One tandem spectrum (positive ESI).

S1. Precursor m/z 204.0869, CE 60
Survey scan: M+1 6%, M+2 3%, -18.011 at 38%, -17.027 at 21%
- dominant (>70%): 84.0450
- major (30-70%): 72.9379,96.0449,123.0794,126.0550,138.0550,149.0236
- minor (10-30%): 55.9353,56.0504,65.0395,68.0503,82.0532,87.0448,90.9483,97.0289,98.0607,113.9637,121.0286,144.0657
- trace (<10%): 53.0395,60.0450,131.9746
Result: Composition C8H14NO5+; not identified further. (p = 1.00). RT = 1.7 min.
Candidates, with the chance of each: N-acetylglucosamine, CC(=O)NC1C(O)OC(CO)C(O)C1O as [M+H-H2O]+: 0.30; CC(=O)NC1C2OCC(O2)C(O)C1O as [M+H]+: 0.11; CC1=NC2C(O1)OC(CO)C(O)C2O as [M+H]+: 0.04; not listed: 0.55
Peak formulas, by exact mass: 53.0395 = C4H5+ (loss of C4H9NO5); 56.0504 = C3H6N+ (loss of C5H8O5); 60.0450 = C2H6NO+ (loss of C6H8O4); 65.0395 = C5H5+ (loss of C3H9NO5); 68.0503 = C4H6N+ (loss of C4H8O5); 84.0450 = C4H6NO+ (loss of C4H8O4); 87.0448 = C4H7O2+ (loss of C4H7NO3); 96.0449 = C5H6NO+ (loss of C3H8O4); 97.0289 = C5H5O2+ (loss of C3H9NO3); 98.0607 = C5H8NO+ (loss of C3H6O4); 121.0286 = C7H5O2+ (loss of CH9NO3); 126.0550 = C6H8NO2+ (loss of C2H6O3); 138.0550 = C7H8NO2+ (loss of CH6O3); 144.0657 = C6H10NO3+ (loss of C2H4O2)

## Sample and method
MS platform: Thermo Q Exactive Orbitrap
Run type: pooled QC
Sample metadata: material: Feces; duration: 2 weeks; chromatography: Reversed phase; ACQUITY UPLC HSS T3 (100 x 2.1mm, 1.8um)
Project: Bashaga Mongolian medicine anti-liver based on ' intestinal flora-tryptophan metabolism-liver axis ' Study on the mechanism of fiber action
